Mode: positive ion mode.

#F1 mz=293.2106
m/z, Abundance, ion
55.0548, 91, C4H7+
57.0704, 66, C4H9+
67.0547, 172, C5H7+
69.0703, 105, C5H9+
81.0702, 372, C6H9+
83.0859, 83, C6H11+
93.0701, 94, C7H9+
95.0492, 143, C6H7O+ loss of C12H22O2
95.0856, 437, C7H11+ loss of C11H18O3
105.0699, 62, C8H9+ loss of C10H20O3
107.0857, 106, C8H11+ loss of C10H18O3
109.1013, 199, C8H13+ loss of C10H16O3
121.1015, 71, C9H13+ loss of C9H16O3
123.1168, 87, C9H15+ loss of C9H14O3
135.1168, 85, C10H15+ loss of C8H14O3
145.1013, 61, C11H13+ loss of C7H16O3
149.0964, 61, C10H13O+ loss of C8H16O2
151.1120, 180, C10H15O+ loss of C8H14O2
163.1120, 92, C11H15O+ loss of C7H14O2
219.1164, 81, 
275.1992, 98, C18H27O2+ loss of H2O
293.2104, 999, C18H29O3+ (precursor)
Assignment: Composition C18H29O3+; not identified further. Likely class: Fatty Acyls. Retention time: 290 s.

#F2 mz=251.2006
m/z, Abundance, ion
55.0184, 247, C3H3O+ loss of C13H24O
55.0547, 189, C4H7+ loss of C12H20O2
57.0705, 192, C4H9+ loss of C12H18O2
67.0546, 602, C5H7+ loss of C11H20O2
69.0703, 340, C5H9+ loss of C11H18O2
71.0497, 164, C4H7O+ loss of C12H20O
71.0859, 168, C5H11+ loss of C11H16O2
79.0545, 181, C6H7+ loss of C10H20O2
81.0701, 863, C6H9+ loss of C10H18O2
83.0859, 172, C6H11+ loss of C10H16O2
85.0653, 164, C5H9O+ loss of C11H18O
93.0700, 299, C7H9+ loss of C9H18O2
95.0856, 999, C7H11+ loss of C9H16O2
97.0651, 361, C6H9O+ loss of C10H18O
107.0854, 226, C8H11+ loss of C8H16O2
109.1013, 608, C8H13+ loss of C8H14O2
111.0810, 159, C7H11O+ loss of C9H16O
121.1014, 323, C9H13+ loss of C7H14O2
123.1169, 229, C9H15+ loss of C7H12O2
135.1169, 269, C10H15+ loss of C6H12O2
169.1594, 153, C11H21O+ loss of C5H6O
251.2005, 553, C16H27O2+ (precursor)
Assignment: Composition C16H27O2+; not identified further. Retention time: 293 s.

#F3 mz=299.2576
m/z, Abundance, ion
55.0547, 225, C4H7+
57.0704, 987, C4H9+
67.0546, 434, C5H7+
69.0702, 579, C5H9+
71.0858, 999, C5H11+
79.0544, 150, C6H7+
81.0700, 909, C6H9+
83.0856, 660, C6H11+
95.0855, 554, C7H11+
97.1012, 638, C7H13+
107.0855, 288, C8H11+ loss of C10H24O3
109.1012, 413, C8H13+ loss of C10H22O3
111.1168, 307, C8H15+ loss of C10H20O3
121.1012, 167, C9H13+ loss of C9H22O3
123.1168, 484, C9H15+ loss of C9H20O3
133.1012, 207, C10H13+ loss of C8H22O3
141.1274, 748, C9H17O+ loss of C9H18O2
147.1168, 149, C11H15+ loss of C7H20O3
240.2685, 222, 
245.2263, 252, C18H29+ loss of 3 H2O
263.2367, 191, C18H31O+ loss of 2 H2O
299.2575, 207, C18H35O3+ (precursor)
Assignment: Composition C18H35O3+; not identified further. Likely class: Fatty Acyls. Retention time: 294 s.

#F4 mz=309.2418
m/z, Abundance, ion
67.0546, 366, C5H7+
69.0703, 342, C5H9+
79.0544, 200, C6H7+
81.0701, 565, C6H9+
83.0857, 265, C6H11+
93.0700, 339, C7H9+
95.0856, 429, C7H11+
97.1013, 236, C7H13+
107.0856, 265, C8H11+
109.1014, 229, C8H13+
119.0859, 192, C9H11+ loss of C10H22O3
121.1013, 777, C9H13+ loss of C10H20O3
133.1012, 222, C10H13+ loss of C9H20O3
135.1169, 676, C10H15+ loss of C9H18O3
147.1164, 167, C11H15+ loss of C8H18O3
149.1325, 292, C11H17+ loss of C8H16O3
151.1115, 170, C10H15O+ loss of C9H18O2
159.1165, 154, 
161.1324, 170, C12H17+ loss of C7H16O3
165.1276, 273, C11H17O+ loss of C8H16O2
277.2159, 999, C18H29O2+ loss of CH4O
309.2436, 183, C19H33O3+ (precursor)
Assignment: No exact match. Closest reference: FA 18:1;O methyl ester ([M+H-H2O]+ 295.2632), shifted by +13.9793 (+O -H2). 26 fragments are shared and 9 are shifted. That gives C19H33O3+. Reads as CH2 oxidized to a carbonyl. The link is tentative. Retention time: 295 s.

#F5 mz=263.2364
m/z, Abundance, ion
57.0704, 232, C4H9+
67.0546, 347, C5H7+ loss of C13H24O
71.0859, 195, C5H11+ loss of C13H20O
79.0544, 129, C6H7+ loss of C12H24O
81.0701, 671, C6H9+ loss of C12H22O
83.0857, 124, C6H11+ loss of C12H20O
93.0700, 175, C7H9+ loss of C11H22O
95.0856, 638, C7H11+ loss of C11H20O
105.0700, 150, C8H9+ loss of C10H22O
107.0856, 233, C8H11+ loss of C10H20O
109.1013, 404, C8H13+ loss of C10H18O
119.0857, 197, C9H11+ loss of C9H20O
121.1013, 262, C9H13+ loss of C9H18O
123.1169, 239, C9H15+ loss of C9H16O
133.1013, 314, C10H13+ loss of C8H18O
135.1169, 207, C10H15+ loss of C8H16O
147.1170, 192, C11H15+ loss of C7H16O
149.1327, 148, C11H17+ loss of C7H14O
161.1326, 207, C12H17+ loss of C6H14O
163.1485, 121, C12H19+ loss of C6H12O
245.2264, 662, C18H29+ loss of H2O
263.2369, 999, C18H31O+ (precursor)
Assignment: Composition C18H31O+; not identified further. Likely class: Fatty Acyls. May be an in-source fragment of F3. Retention time: 295 s.

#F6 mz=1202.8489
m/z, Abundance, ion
86.0966, 149, C5H12N+
100.0394, 343, C4H6NO2+
100.1121, 999, C6H14N+
114.0915, 342, C6H12NO+
128.1071, 484, C7H14NO+
142.0865, 398, C7H12NO2+
156.1022, 535, C8H14NO2+
156.1385, 666, C9H18NO+
166.1229, 506, C10H16NO+
171.1493, 446, C9H19N2O+
184.1335, 146, C10H18NO2+
194.1178, 325, C11H16NO2+
199.1443, 853, C10H19N2O2+
210.1490, 355, C12H20NO2+
212.1285, 172, C11H18NO3+
224.1648, 957, C13H22NO2+
241.1915, 156, C13H25N2O2+
269.1858, 119, C14H25N2O3+
270.1810, 152, C13H24N3O3+
298.2123, 345, C15H28N3O3+
323.2332, 204, C18H31N2O3+
425.3126, 202, 
Assignment: Composition C62H112N11O12+; not identified further. Likely class: Peptidomimetics. Retention time: 303 s.

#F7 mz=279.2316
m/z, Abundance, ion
57.0703, 157, C4H9+
67.0546, 595, C5H7+
69.0702, 195, C5H9+
79.0546, 94, C6H7+
81.0701, 999, C6H9+ loss of C12H22O2
83.0859, 180, C6H11+ loss of C12H20O2
93.0699, 192, C7H9+ loss of C11H22O2
95.0856, 948, C7H11+ loss of C11H20O2
97.1015, 130, C7H13+ loss of C11H18O2
107.0859, 113, C8H11+ loss of C10H20O2
109.1013, 400, C8H13+ loss of C10H18O2
121.1011, 163, C9H13+ loss of C9H18O2
123.1168, 229, C9H15+ loss of C9H16O2
135.1166, 178, C10H15+ loss of C8H16O2
137.1327, 166, C10H17+ loss of C8H14O2
149.0236, 439, 
149.1328, 109, C11H17+ loss of C7H14O2
163.1483, 103, C12H19+ loss of C6H12O2
173.1328, 98, 
245.2261, 95, 
263.2363, 196, 
279.2324, 350, C18H31O2+ (precursor)
Assignment: Composition C18H31O2+; not identified further. Retention time: 304 s.

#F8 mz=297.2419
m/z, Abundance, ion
55.0548, 237, C4H7+
57.0704, 298, C4H9+
67.0546, 392, C5H7+
69.0703, 703, C5H9+
71.0858, 285, C5H11+
81.0701, 776, C6H9+
83.0858, 508, C6H11+
85.1013, 179, C6H13+
93.0702, 249, C7H9+
95.0856, 999, C7H11+
97.1013, 461, C7H13+
107.0852, 288, C8H11+ loss of C10H22O3
109.1014, 828, C8H13+ loss of C10H20O3
111.1168, 192, C8H15+ loss of C10H18O3
121.1012, 493, C9H13+ loss of C9H20O3
123.1171, 344, C9H15+ loss of C9H18O3
135.1169, 325, C10H15+ loss of C8H18O3
137.1326, 243, C10H17+ loss of C8H16O3
149.1327, 175, C11H17+ loss of C7H16O3
219.2108, 254, C16H27+ loss of C2H6O3
256.2641, 653, 
279.2331, 342, C18H31O2+ loss of H2O
Assignment: Composition C18H33O3+; not identified further. Retention time: 305 s.

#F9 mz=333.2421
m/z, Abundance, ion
57.0704, 260, C4H9+
69.0703, 999, C5H9+
71.0859, 129, C5H11+
81.0701, 181, C6H9+
83.0857, 390, C6H11+
91.0543, 214, C7H7+
93.0700, 319, C7H9+
95.0856, 297, C7H11+
107.0856, 312, C8H11+
109.1013, 208, C8H13+
121.1012, 218, C9H13+
123.1169, 110, C9H15+
125.1325, 179, C9H17+
135.1169, 155, C10H15+ loss of C11H18O3
145.1014, 119, C11H13+ loss of C10H20O3
147.1171, 176, C11H15+ loss of C10H18O3
149.1327, 944, C11H17+ loss of C10H16O3
163.1484, 154, C12H19+ loss of C9H14O3
191.1068, 322, C12H15O2+ loss of C9H18O
219.2111, 151, C16H27+ loss of C5H6O3
245.1535, 154, C16H21O2+ loss of C5H12O
315.2320, 505, C21H31O2+ loss of H2O
Assignment: Ion C21H33O3+, likely [M+H]+ of C21H32O3; structure open. Likely class: Prenol lipids. Retention time: 306 s.
Chance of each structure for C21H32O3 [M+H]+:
- 33% Demethylincisterol A3, CC(C)C(C)C=CC(C)C1CCC2C3=CC(=O)OC3(O)CCC21C
- 12% Camphosterol A, CC(C=CC(C)C1CCC2C3=CC(=O)OC3CCC21C)C(C)CO
- 5% Fusariumin C, CCC(C)C(C)C=CC(C)C1CCC2=C(C(=O)O)C(=O)CCC21C
- 5% Fusosteride A, CC(C)C(C)C=CC(C)C1CCC2=C(CC(=O)O)C(=O)CCC21C
- 45% other

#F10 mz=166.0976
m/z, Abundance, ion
57.0341, 30, 
59.0609, 41, C2H7N2+ loss of C6H5NO
61.0289, 32, 
69.0339, 145, C4H5O+ loss of C4H7N3
83.0494, 43, C5H7O+ loss of C3H5N3
83.0605, 125, C4H7N2+ loss of C4H5NO
84.0448, 52, C4H6NO+ loss of C4H6N2
84.9599, 60, 
85.0285, 51, 
99.0443, 41, 
111.0441, 34, 
120.0810, 72, 
123.0918, 32, 
124.0871, 999, C6H10N3+ loss of C2H2O
125.0711, 107, C6H9N2O+ loss of C2H3N
125.0822, 44, 
125.0908, 28, 
129.0547, 28, 
142.9668, 30, 
148.0869, 72, C8H10N3+ loss of H2O
149.0712, 49, C8H9N2O+ loss of NH3
166.0976, 454, C8H12N3O+ (precursor)
Assignment: Ion C8H12N3O+, likely [M+H]+ of C8H11N3O; structure open. Retention time: 308 s.
Chance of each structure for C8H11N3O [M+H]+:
- 9% N-(2,5-dimethylpyrimidin-4-yl)acetamide, CC(=O)Nc1nc(C)ncc1C (in silico)
- 4% CC(=O)Nc1cnc(C)nc1C (in silico)
- 4% CC(=O)Nc1nc(C)cnc1C (in silico)
- 83% other

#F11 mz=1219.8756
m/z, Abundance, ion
86.0966, 168, C5H12N+
100.0393, 350, C4H6NO2+
100.1121, 999, C6H14N+
114.0914, 397, C6H12NO+
128.1070, 461, C7H14NO+
142.0863, 434, C7H12NO2+
156.1021, 559, C8H14NO2+
156.1384, 629, C9H18NO+
166.1228, 481, C10H16NO+
171.1493, 440, C9H19N2O+
184.1333, 170, C10H18NO2+
194.1177, 322, C11H16NO2+
199.1442, 908, C10H19N2O2+
210.1490, 357, C12H20NO2+
212.1283, 200, C11H18NO3+
224.1647, 939, C13H22NO2+
241.1911, 180, C13H25N2O2+
269.1857, 135, C14H25N2O3+
270.1811, 167, C13H24N3O3+
298.2120, 346, C15H28N3O3+
323.2329, 221, C18H31N2O3+
425.3127, 216, 
Assignment: Ion C62H115N12O12+, likely [M+NH4]+ of C62H111N11O12; structure open. Likely class: Peptidomimetics. Retention time: 309 s.

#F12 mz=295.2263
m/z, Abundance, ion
57.0703, 448, C4H9+
67.0546, 533, C5H7+
69.0702, 999, C5H9+
71.0859, 392, C5H11+
81.0701, 895, C6H9+
83.0857, 857, C6H11+
93.0700, 450, C7H9+
95.0856, 686, C7H11+
97.1013, 770, C7H13+ loss of C11H18O3
107.0856, 387, C8H11+ loss of C10H20O3
109.1013, 681, C8H13+ loss of C10H18O3
111.1168, 363, C8H15+ loss of C10H16O3
119.0857, 368, C9H11+ loss of C9H20O3
121.1013, 423, C9H13+ loss of C9H18O3
133.1011, 449, C10H13+ loss of C8H18O3
147.1171, 410, C11H15+ loss of C7H16O3
151.1122, 353, C10H15O+ loss of C8H16O2
161.1327, 370, C12H17+ loss of C6H14O3
245.2262, 631, 
263.2367, 510, 
277.2169, 383, C18H29O2+ loss of H2O
295.2272, 549, C18H31O3+ (precursor)
Assignment: Composition C18H31O3+; not identified further. Retention time: 311 s.

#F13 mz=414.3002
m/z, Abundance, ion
67.0546, 75, C5H7+
69.0702, 103, C5H9+
81.0701, 140, C6H9+
83.0857, 61, C6H11+
95.0857, 141, C7H11+
97.1012, 58, C7H13+
107.0856, 60, C8H11+
109.1014, 93, C8H13+
119.0854, 126, C9H11+
123.1170, 67, C9H15+
134.0600, 93, C8H8NO+
146.0603, 163, C9H8NO+
172.0761, 74, C11H10NO+
245.2264, 52, C18H29+ loss of C8H11NO3
256.1681, 72, 
258.1862, 80, C17H24NO+ loss of C9H16O2
263.2371, 71, C18H31O+ loss of C8H9NO2
270.1835, 77, 
368.2953, 403, C25H38NO+ loss of CH2O2
378.2791, 113, C26H36NO+ loss of 2 H2O
396.2901, 999, C26H38NO2+ loss of H2O
397.2935, 126, 
Assignment: Composition C26H40NO3+; not identified further. Retention time: 312 s.

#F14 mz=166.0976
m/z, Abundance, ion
57.0342, 28, 
59.0610, 30, 
69.0339, 115, C4H5O+ loss of C4H7N3
81.0424, 36, 
83.0494, 39, 
83.0605, 105, C4H7N2+ loss of C4H5NO
84.0445, 72, C4H6NO+ loss of C4H6N2
84.9600, 23, 
85.0286, 54, 
99.0441, 27, 
111.0442, 22, 
120.0807, 51, 
123.0918, 25, 
124.0870, 999, C6H10N3+ loss of C2H2O
125.0711, 107, C6H9N2O+ loss of C2H3N
125.0822, 44, 
125.0906, 22, 
142.9672, 36, 
147.0654, 25, 
148.0869, 99, C8H10N3+ loss of H2O
149.0710, 55, C8H9N2O+ loss of NH3
166.0975, 536, C8H12N3O+ (precursor)
Assignment: Ion C8H12N3O+, likely [M+H]+ of C8H11N3O; structure open. Retention time: 319 s.
Chance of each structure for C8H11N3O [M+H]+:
- 9% N-(2,5-dimethylpyrimidin-4-yl)acetamide, CC(=O)Nc1nc(C)ncc1C (in silico)
- 4% CC(=O)Nc1cnc(C)nc1C (in silico)
- 4% CC(=O)Nc1nc(C)cnc1C (in silico)
- 83% other

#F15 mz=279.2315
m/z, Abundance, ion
55.0548, 88, C4H7+
57.0703, 166, C4H9+
67.0546, 621, C5H7+
69.0702, 204, C5H9+
71.0858, 78, C5H11+
79.0545, 116, C6H7+
80.9481, 92, 
81.0701, 881, C6H9+ loss of C12H22O2
83.0857, 107, C6H11+ loss of C12H20O2
93.0700, 187, C7H9+ loss of C11H22O2
95.0856, 999, C7H11+ loss of C11H20O2
97.1012, 104, C7H13+ loss of C11H18O2
107.0858, 129, C8H11+ loss of C10H20O2
109.1014, 518, C8H13+ loss of C10H18O2
121.1011, 163, C9H13+ loss of C9H18O2
123.1171, 224, C9H15+ loss of C9H16O2
125.0962, 111, C8H13O+ loss of C10H18O
135.1172, 131, C10H15+ loss of C8H16O2
137.1329, 96, C10H17+ loss of C8H14O2
147.1168, 74, C11H15+ loss of C7H16O2
149.0234, 309, 
279.2321, 378, C18H31O2+ (precursor)
Assignment: Composition C18H31O2+; not identified further. Likely class: Fatty Acyls. Retention time: 319 s.

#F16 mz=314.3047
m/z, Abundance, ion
55.0548, 61, C4H7+
57.0704, 66, C4H9+
60.0449, 126, C2H6NO+
67.0547, 10, 
69.0702, 119, C5H9+
71.0859, 57, C5H11+
72.0447, 102, C3H6NO+
81.0700, 31, 
83.0857, 119, C6H11+
85.1013, 29, 
95.0858, 37, 
97.1013, 109, C7H13+
109.1012, 25, 
111.1170, 45, C8H15+
128.1440, 12, 
149.0596, 12, 
240.2688, 475, C16H34N+ loss of C3H6O2
241.2718, 40, 
282.2790, 999, C18H36NO+ loss of CH4O
283.2818, 71, 
297.2785, 11, 
Assignment: Ion C19H40NO2+, likely [M+H]+ of C19H39NO2; structure open. Retention time: 321 s.

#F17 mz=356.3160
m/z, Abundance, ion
55.0547, 110, C4H7+
57.0704, 234, C4H9+
69.0701, 227, C5H9+
70.0656, 555, C4H8N+
71.0608, 235, 
71.0860, 111, C5H11+
72.0447, 247, C3H6NO+
72.0811, 999, C4H10N+
73.0286, 120, C3H5O2+
81.0701, 256, C6H9+
83.0858, 124, C6H11+
95.0856, 284, C7H11+
97.1012, 112, C7H13+
105.0698, 227, C8H9+
109.1014, 222, C8H13+
111.1168, 105, C8H15+
116.0707, 759, C5H10NO2+
117.0740, 109, 
118.0863, 933, C5H12NO2+
122.0964, 102, C8H12N+
309.8985, 106, 
315.1909, 351, 
Assignment: Composition C21H42NO3+; not identified further. Retention time: 323 s.

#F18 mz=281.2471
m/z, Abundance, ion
55.0547, 404, C4H7+
57.0704, 426, C4H9+
67.0546, 212, C5H7+
69.0703, 999, C5H9+
71.0859, 211, C5H11+
81.0701, 515, C6H9+
83.0857, 907, C6H11+ loss of C12H22O2
95.0856, 609, C7H11+ loss of C11H22O2
97.1013, 920, C7H13+ loss of C11H20O2
107.0856, 260, C8H11+ loss of C10H22O2
109.1013, 447, C8H13+ loss of C10H20O2
111.1170, 425, C8H15+ loss of C10H18O2
119.0857, 205, C9H11+ loss of C9H22O2
121.1014, 258, C9H13+ loss of C9H20O2
123.1169, 276, C9H15+ loss of C9H18O2
133.1013, 305, C10H13+ loss of C8H20O2
135.1170, 264, C10H15+ loss of C8H18O2
147.1170, 273, C11H15+ loss of C7H18O2
149.1328, 248, C11H17+ loss of C7H16O2
161.1327, 202, 
245.2266, 472, C18H29+ loss of 2 H2O
263.2368, 333, C18H31O+ loss of H2O
Assignment: Composition C18H33O2+; not identified further. Retention time: 324 s.

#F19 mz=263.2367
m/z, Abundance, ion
57.0704, 125, C4H9+
67.0546, 326, C5H7+ loss of C13H24O
69.0703, 118, C5H9+ loss of C13H22O
81.0701, 616, C6H9+ loss of C12H22O
83.0858, 113, C6H11+ loss of C12H20O
93.0700, 161, C7H9+ loss of C11H22O
95.0856, 673, C7H11+ loss of C11H20O
107.0854, 180, C8H11+ loss of C10H20O
109.1013, 533, C8H13+ loss of C10H18O
119.0855, 203, C9H11+ loss of C9H20O
121.1013, 217, C9H13+ loss of C9H18O
123.1168, 249, C9H15+ loss of C9H16O
133.1012, 229, C10H13+ loss of C8H18O
135.1168, 146, C10H15+ loss of C8H16O
137.1327, 116, C10H17+ loss of C8H14O
147.1170, 252, C11H15+ loss of C7H16O
149.1332, 178, C11H17+ loss of C7H14O
161.1326, 235, C12H17+ loss of C6H14O
163.1481, 138, C12H19+ loss of C6H12O
175.1487, 119, C13H19+ loss of C5H12O
245.2263, 597, C18H29+ loss of H2O
263.2371, 999, C18H31O+ (precursor)
Assignment: Composition C18H31O+; not identified further. Likely class: Fatty Acyls. May be an in-source fragment. Co-elutes with F18, which gives this ion as a fragment: possibly formed in the source. Retention time: 324 s.

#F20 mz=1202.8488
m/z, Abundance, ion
86.0966, 150, C5H12N+
100.0394, 361, C4H6NO2+
100.1122, 999, C6H14N+
114.0916, 282, C6H12NO+
128.1070, 491, C7H14NO+
138.1280, 121, C9H16N+
142.0864, 342, C7H12NO2+
156.1022, 591, C8H14NO2+
156.1384, 588, C9H18NO+
166.1228, 543, C10H16NO+
171.1493, 411, C9H19N2O+
184.1336, 152, C10H18NO2+
194.1176, 255, C11H16NO2+
199.1443, 936, C10H19N2O2+
210.1491, 378, C12H20NO2+
212.1284, 189, C11H18NO3+
224.1647, 972, C13H22NO2+
241.1912, 164, C13H25N2O2+
270.1810, 145, C13H24N3O3+
298.2123, 328, C15H28N3O3+
323.2331, 247, C18H31N2O3+
425.3123, 215, 
Assignment: Composition C62H112N11O12+; not identified further. Likely class: Peptidomimetics. Retention time: 326 s.

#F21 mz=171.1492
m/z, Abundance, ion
55.0548, 60, C4H7+ loss of C5H12N2O
59.0610, 59, C2H7N2+ loss of C7H12O
66.9279, 14, 
70.0655, 33, C4H8N+ loss of C5H11NO
72.0447, 516, C3H6NO+ loss of C6H13N
72.0811, 62, C4H10N+ loss of C5H9NO
83.0858, 133, C6H11+ loss of C3H8N2O
85.0403, 18, 
86.0965, 25, 
89.0711, 783, C3H9N2O+ loss of C6H10
100.1122, 456, C6H14N+ loss of C3H5NO
107.0856, 22, 
111.0555, 22, 
111.0920, 31, 
112.0758, 36, C6H10NO+ loss of C3H9N
113.0347, 18, 
130.0613, 739, 
131.9262, 15, 
148.9783, 16, 
171.1493, 999, C9H19N2O+ (precursor)
Assignment: Ion C9H19N2O+, likely [M+H]+ of C9H18N2O; structure open. Retention time: 330 s.

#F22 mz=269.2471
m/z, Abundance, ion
55.0547, 401, C4H7+
57.0704, 999, C4H9+
69.0702, 796, C5H9+
71.0859, 716, C5H11+ loss of C12H22O2
81.0701, 520, C6H9+ loss of C11H24O2
83.0857, 735, C6H11+ loss of C11H22O2
85.1012, 550, C6H13+ loss of C11H20O2
93.0702, 353, C7H9+ loss of C10H24O2
95.0856, 580, C7H11+ loss of C10H22O2
97.0649, 308, C6H9O+ loss of C11H24O
97.1013, 651, C7H13+ loss of C10H20O2
107.0855, 383, C8H11+ loss of C9H22O2
109.1013, 369, C8H13+ loss of C9H20O2
111.0807, 250, C7H11O+ loss of C10H22O
111.1171, 248, C8H15+ loss of C9H18O2
121.1011, 519, C9H13+ loss of C8H20O2
135.1167, 523, C10H15+ loss of C7H18O2
149.1326, 468, 
153.1277, 251, C10H17O+ loss of C7H16O
163.1485, 301, 
233.2267, 519, C17H29+ loss of 2 H2O
251.2370, 282, C17H31O+ loss of H2O
Assignment: Composition C17H33O2+; not identified further. Likely class: Fatty Acyls. Retention time: 332 s.
Chance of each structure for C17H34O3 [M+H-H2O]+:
- 7% methyl 7-hydroxyhexadecanoate, CCCCCCCCCC(O)CCCCCC(=O)OC
- 7% methyl 10-hydroxyhexadecanoate, CCCCCCC(O)CCCCCCCCC(=O)OC
- 6% methyl 8-hydroxyhexadecanoate, CCCCCCCCC(O)CCCCCCC(=O)OC
- 5% methyl 6-hydroxyhexadecanoate, CCCCCCCCCCC(O)CCCCC(=O)OC
- 3% methyl 9-hydroxyhexadecanoate, CCCCCCCC(O)CCCCCCCC(=O)OC
- 72% other

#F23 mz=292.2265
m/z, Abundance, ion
67.9591, 10, 
71.0860, 18, C5H11+
81.0699, 23, C6H9+
94.0653, 66, C6H8N+ loss of C12H22O2
95.0860, 16, C7H11+ loss of C11H19NO2
121.0289, 14, C7H5O2+ loss of C11H25N
150.1282, 122, C10H16N+ loss of C8H14O2
151.1111, 13, C10H15O+ loss of C8H15NO
162.1277, 12, C11H16N+ loss of C7H14O2
164.1434, 72, C11H18N+ loss of C7H12O2
165.1631, 12, C12H21+ loss of C6H9NO2
176.1435, 58, C12H18N+ loss of C6H12O2
178.1591, 22, C12H20N+ loss of C6H10O2
204.1405, 14, 
208.1339, 45, C12H18NO2+ loss of C6H12
211.9553, 13, 
216.0627, 12, 
222.1493, 155, C13H20NO2+ loss of C5H10
236.1647, 23, C14H22NO2+ loss of C4H8
246.2215, 13, C17H28N+ loss of CH2O2
274.2160, 81, C18H28NO+ loss of H2O
292.2269, 999, C18H30NO2+ (precursor)
Assignment: Composition C18H30NO2+; not identified further. Retention time: 335 s.

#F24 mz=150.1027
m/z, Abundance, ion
68.0497, 78, C4H6N+ loss of C4H6N2
69.0450, 17, C3H5N2+ loss of C5H7N
77.9988, 18, 
82.0652, 19, C5H8N+ loss of C3H4N2
83.0605, 31, C4H7N2+ loss of C4H5N
87.0042, 178, 
89.0597, 83, 
93.0700, 24, C7H9+ loss of CH3N3
96.0093, 52, 
100.1153, 14, 
105.0701, 22, 
108.0557, 17, C5H6N3+ loss of C3H6
108.0806, 29, C7H10N+ loss of CH2N2
109.0761, 312, C6H9N2+ loss of C2H3N
110.0599, 92, 
110.0840, 199, 
113.9636, 69, 
123.0916, 84, C7H11N2+ loss of HCN
131.9745, 61, 
133.0761, 213, C8H9N2+ loss of NH3
134.0710, 55, C7H8N3+ loss of CH4
150.1025, 999, C8H12N3+ (precursor)
Assignment: Composition C8H12N3+; not identified further. Retention time: 335 s.

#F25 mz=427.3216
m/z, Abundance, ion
57.0703, 343, C4H9+
67.0546, 185, C5H7+
69.0702, 999, C5H9+
71.0859, 211, 
81.0700, 519, C6H9+
83.0857, 599, C6H11+
85.0649, 92, 
95.0855, 657, C7H11+
97.1012, 202, C7H13+
107.0856, 248, C8H11+
109.1013, 336, C8H13+
119.0857, 107, C9H11+
121.0648, 225, C8H9O+
121.1011, 172, C9H13+
123.1166, 235, C9H15+
125.1330, 88, 
133.1013, 183, C10H13+
135.1169, 204, C10H15+
137.1326, 185, C10H17+
189.0913, 235, C12H13O2+
391.3568, 418, 
409.3113, 257, C28H41O2+ loss of H2O
Assignment: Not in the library, but it fragments like Ergosterol peroxide (CC(C)C(C)C=CC(C)C1CCC2C1(C)CCC1C23C=CC2(CC(O)CCC12C)OO3) offset by -2.0157 = -H2. (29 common, 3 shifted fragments) So [M+H]+ of C28H42O3. The scaffold is a hypothesis. Retention time: 338 s.

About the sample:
Source given for the study: environmental samples
Mass spectrometer: Q Exactive
Preparation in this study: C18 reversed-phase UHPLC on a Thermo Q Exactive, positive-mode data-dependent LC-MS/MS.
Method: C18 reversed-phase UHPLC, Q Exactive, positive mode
Study: EMP 500 Metabolomics
Keywords: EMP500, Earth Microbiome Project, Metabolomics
